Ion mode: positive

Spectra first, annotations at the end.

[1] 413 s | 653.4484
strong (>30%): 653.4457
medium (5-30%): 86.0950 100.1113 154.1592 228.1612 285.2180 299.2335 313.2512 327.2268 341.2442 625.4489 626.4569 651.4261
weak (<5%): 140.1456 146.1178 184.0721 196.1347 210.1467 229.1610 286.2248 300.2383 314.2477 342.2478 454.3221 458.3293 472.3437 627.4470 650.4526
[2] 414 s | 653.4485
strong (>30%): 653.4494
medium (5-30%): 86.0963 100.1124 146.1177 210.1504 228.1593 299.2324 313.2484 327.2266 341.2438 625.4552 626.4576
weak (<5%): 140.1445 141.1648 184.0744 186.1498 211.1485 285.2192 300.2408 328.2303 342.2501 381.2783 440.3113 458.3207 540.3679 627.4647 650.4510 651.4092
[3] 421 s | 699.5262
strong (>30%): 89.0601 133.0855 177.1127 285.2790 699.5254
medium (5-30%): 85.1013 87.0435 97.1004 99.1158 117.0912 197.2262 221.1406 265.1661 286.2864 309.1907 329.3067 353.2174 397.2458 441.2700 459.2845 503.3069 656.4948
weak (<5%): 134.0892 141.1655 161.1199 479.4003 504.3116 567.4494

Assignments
1 (653.4484): Ion C34H61N4O8+, likely [M+H]+ of C34H60N4O8; structure open. Likely class: Peptidomimetics. Another ion of the same compound would help confirm this.
Peaks:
- 100.1113: C6H14N+
- 146.1178: C7H16NO2+
- 154.1592: C10H20N+
- 184.0721: C7H10N3O3+
- 285.2180: C15H29N2O3+
- 299.2335: C16H31N2O3+
- 313.2512: C20H31N3+•
- 314.2477: C21H32NO+
- 341.2442: C18H33N2O4+
- 458.3293: C31H42N2O+•
- 472.3437: C29H46NO4+ (C5H15N3O4 lost)
- 627.4470: C33H61N3O8+•
- 653.4457: precursor
2 (653.4485): Composition C34H61N4O8+; not identified further. Likely class: Peptidomimetics.
Peaks:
- 86.0963: C5H12N+
- 100.1124: C6H14N+
- 140.1445: C9H18N+
- 141.1648: C10H21+
- 146.1177: C7H16NO2+
- 184.0744: C10H8N4+•
- 186.1498: C10H20NO2+
- 211.1485: C16H19+
- 228.1593: C12H22NO3+
- 299.2324: C16H31N2O3+
- 313.2484: C17H33N2O3+
- 341.2438: C18H33N2O4+
- 440.3113: C23H42N3O5+
- 625.4552: C33H61N4O7+ (CO lost)
- 653.4494: precursor
3 (699.5262): Ion C36H75O12+, likely [M+H]+ of C36H74O12; structure open. Likely class: Organooxygen compounds.
Peaks:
- 85.1013: C6H13+
- 87.0435: C4H7O2+
- 89.0601: C4H9O2+
- 97.1004: C7H13+
- 117.0912: C6H13O2+
- 133.0855: C6H13O3+
- 177.1127: C8H17O4+
- 197.2262: C14H29+
- 285.2790: C18H37O2+
- 309.1907: C14H29O7+
- 353.2174: C16H33O8+
- 441.2700: C20H41O10+
- 503.3069: C22H47O12+ (C14H28 lost)
- 567.4494: C30H63O9+ (C6H12O3 lost)
- 699.5254: precursor
Structure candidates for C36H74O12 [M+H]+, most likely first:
- CCCCCCCCCCCCCCOCCOCCOCCOCCOCCOCCOCCOCCOCCOCCOCCO 0.47
- other 0.53
